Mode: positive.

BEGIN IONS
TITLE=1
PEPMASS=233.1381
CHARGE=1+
91.054 5 C7H7+
133.097 17
151.111 6 C10H15O+ (loss of CH6O4)
169.122 16 C10H17O2+ (loss of CH2O2 + H2O)
179.113 18
197.119 24 C11H17O3+ (loss of 2 H2O)
215.127 100 C11H19O4+ (loss of H2O)
216.127 9
END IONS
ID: Likely formula C11H20O5 ([M+H]+, ion C11H21O5+). Retention time: 3.0 min.
Candidates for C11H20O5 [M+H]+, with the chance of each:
19% 3-hydroxyundecanedioic acid, O=C(O)CCCCCCCC(O)CC(=O)O
81% not listed

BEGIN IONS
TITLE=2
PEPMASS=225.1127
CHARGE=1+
91.057 12
93.073 14
95.090 8
97.026 11
99.007 15 C4H3O3+
109.032 9
109.098 8
111.043 5 C6H7O2+
111.079 7 C7H11O+
119.085 21 C9H11+
124.117 5
133.103 29 C10H13+ (loss of C2H4O4)
137.057 5
139.075 14 C8H11O2+ (loss of C4H6O2)
140.081 6
151.085 6
151.113 17 C10H15O+ (loss of C2H2O3)
161.095 39 C11H13O+ (loss of CH2O2 + H2O)
162.094 6
171.075 5
179.064 7
179.107 58 C11H15O2+ (loss of CH2O2)
189.091 41 C12H13O2+ (loss of 2 H2O)
190.099 6
197.120 18
207.097 36
208.101 5
225.111 100 precursor
END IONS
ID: The ion is C12H17O4+. Retention time: 3.5 min.

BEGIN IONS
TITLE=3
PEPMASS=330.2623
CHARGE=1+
110.102 6
113.092 6
149.059 73 C9H9O2+
154.121 7 C9H16NO+
166.126 16
167.101 8
167.124 8
172.135 51 C9H18NO2+
173.135 6
182.157 10
183.153 6
184.090 7
184.133 81 C10H18NO2+
185.136 12
200.130 7 C10H18NO3+
200.158 5
202.144 63 C10H20NO3+
203.146 7
236.208 6
277.216 6 C18H29O2+ (loss of 2 H2O + NH3)
293.203 6
295.224 27 C18H31O3+ (loss of H2O + NH3)
296.236 9
297.207 6
312.251 25 C18H34NO3+ (loss of H2O)
328.217 6
328.250 27
330.262 100 precursor
END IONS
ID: The ion is C18H36NO4+. Retention time: 3.9 min.

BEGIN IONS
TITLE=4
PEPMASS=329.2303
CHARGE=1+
99.084 6
109.097 6
115.076 8 C6H11O2+
125.057 5
137.098 8 C9H13O+
139.108 10
149.055 6
151.113 6 C10H15O+
155.113 5
157.100 7 C12H13+
157.122 10 C9H17O2+
158.102 6
171.098 7
173.114 9
193.124 10
211.133 61 C12H19O3+
212.139 6
275.203 9 C18H27O2+ (loss of 3 H2O)
283.187 5
291.194 11
293.208 100 C18H29O3+ (loss of 2 H2O)
294.213 12
310.203 7
311.177 16
311.224 59 C18H31O4+ (loss of H2O)
312.227 24
313.230 7
329.231 7 precursor
END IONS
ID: Likely formula C18H32O5 ([M+H]+, ion C18H33O5+). Retention time: 4.4 min.

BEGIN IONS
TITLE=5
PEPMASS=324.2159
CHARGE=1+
99.083 3
135.086 2
147.082 2 C10H11O+
154.124 6 C9H16NO+
179.104 2
180.072 4
180.103 11 C10H14NO2+
180.138 2 C11H18NO+
191.105 2
194.120 4
201.089 2
208.135 46 C12H18NO2+
209.140 5
226.143 17 C12H20NO3+ (loss of C6H10O)
233.120 2
241.145 2 C13H21O4+ (loss of C5H9N)
261.188 2 C17H25O2+ (loss of CH5NO2)
279.198 4 C17H27O3+ (loss of CH3NO)
283.256 2
289.187 3
305.243 2
305.267 2
306.207 33 C18H28NO3+ (loss of H2O)
307.185 6
307.211 8
308.169 2
322.197 3
324.215 100 precursor
END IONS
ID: Tentative composition C18H30NO4+. Retention time: 4.6 min.

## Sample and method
Sample origin: Homo sapiens
MS platform: maXis
Study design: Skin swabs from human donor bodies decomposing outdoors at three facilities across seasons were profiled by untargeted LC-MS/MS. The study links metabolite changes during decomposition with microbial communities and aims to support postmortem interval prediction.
Sample metadata: clinical group: deceased; treatment: decomposition of donor body outdoors; method: reverse phase C18, positive ESI, maXis II; extract: 80% methanol; material: skin swab
Data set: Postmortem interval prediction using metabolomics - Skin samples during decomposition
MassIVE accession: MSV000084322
